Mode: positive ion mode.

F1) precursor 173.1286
strong (25-100%): [70.0653 [C4H8N+] / 98.0601 [C5H8NO+] / 116.0708 [C5H10NO2+]]
medium (5-25%): [60.0558 / 84.0445 [C4H6NO+] / 101.0711 [C4H9N2O+] / 130.0977 / 157.0429]
weak (0-5%): [60.0445 [C2H6NO+] / 83.8752]
Result: Composition C8H17N2O2+; not identified further. Estimated probability 0.97. Eluted at 18.7 min. Collision energy 40.

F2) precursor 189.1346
strong (25-100%): [60.0811 [C3H10N+] / 84.0808 [C5H10N+] / 130.0863 [C6H12NO2+]]
weak (0-5%): [144.1382]
Result: Composition C7H17N4O2+; not identified further. Estimated probability 1.00. Eluted at 14.8 min. Collision energy 40.

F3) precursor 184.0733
strong (25-100%): [86.0965 [C5H12N+] / 125.0000 [C2H6O4P+] / 184.0734 [C5H15NO4P+ (precursor)]]
medium (5-25%): [60.0811 [C3H10N+]]
weak (0-5%): [98.9841 [H4O4P+] / 104.1067]
Result: Composition C5H15NO4P+; not identified further. Estimated probability 1.00. Eluted at 13.7 min. Collision energy 40.

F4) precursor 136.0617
strong (25-100%): [136.0619 [C5H6N5+ (precursor)]]
weak (0-5%): [54.0826 / 91.0544 / 119.0353 [C5H3N4+]]
Result: Composition C5H6N5+; not identified further. May be an in-source fragment. Estimated probability 1.00. Eluted at 14.8 min. Collision energy 40.

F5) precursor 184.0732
strong (25-100%): [86.0965 [C5H12N+] / 124.9999 [C2H6O4P+] / 161.0470 / 184.0735 [C5H15NO4P+ (precursor)]]
medium (5-25%): [60.0810 [C3H10N+] / 89.8678 / 101.0082 / 119.0186 / 120.0199 / 142.0352 / 143.0364 / 149.0158]
Result: Composition C5H15NO4P+; not identified further. Estimated probability 1.00. Eluted at 18.9 min. Collision energy 40.

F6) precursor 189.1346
strong (25-100%): [70.0652 [C4H8N+] / 74.0713 / 116.0706 [C5H10NO2+ (piece *CCCC(N)C(=O)O)] / 144.1130 [C6H14N3O+] / 189.1346 [C7H17N4O2+ (precursor)]]
medium (5-25%): [57.0450 [C2H5N2+] / 60.0559 / 69.0336 / 72.0809 [C4H10N+] / 84.0808 / 115.0866 [C5H11N2O+] / 130.0864 / 158.0924 [C6H12N3O2+] / 165.0225 / 171.0584 / 172.1081 [C7H14N3O2+]]
weak (0-5%): [51.0224 / 80.8781 / 112.0867 [C5H10N3+] / 125.1440 / 160.8535]
Result: [M+H]+, C7H16N4O2, CNC(=N)NCCCC(N)C(=O)O, Targinine [level 2]. Eluted at 14.0 min. Collision energy 40.

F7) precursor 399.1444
strong (25-100%): [97.0285 [C5H5O2+] / 102.0550 [C4H8NO2+] / 136.0619 [C5H6N5+ protonated adenine] / 250.0937 [C10H12N5O3+ (piece *CC1OC(n2cnc3c(N)ncnc32)C(O)C1O)]]
medium (5-25%): [56.0498 [C3H6N+] / 74.0237 [C2H4NO2+] / 74.0600 [C3H8NO+]]
weak (0-5%): [61.0109 [C2H5S+] / 69.0336 [C4H5O+] / 75.0266 / 84.0445 [C4H6NO+] / 145.0322 [C6H9O2S+]]
Result: S-adenosyl-L-methionine, C15H22N6O5S, [M+H]+, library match (level 2). SMILES C[S+](CCC(N)C(=O)[O-])CC1OC(n2cnc3c(N)ncnc32)C(O)C1O. (5-deoxyribonucleosides). Eluted at 13.6 min. Collision energy 40.

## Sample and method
Organism or sample type: Mus musculus
MS platform: Thermo Q Exactive Plus Orbitrap
Study design: Bone marrow-derived macrophages from wild-type and ApoE-knockout mice were profiled by HILIC LC-MS metabolomics to test how ApoE affects mitochondrial and central carbon metabolism. Wild-type cells were also stimulated with IL-4.
Run details: genotype: wild type; time: 16 hours; treatment: IL-4; dose: 20 ng/mL; material: bone marrow-derived macrophages
Title: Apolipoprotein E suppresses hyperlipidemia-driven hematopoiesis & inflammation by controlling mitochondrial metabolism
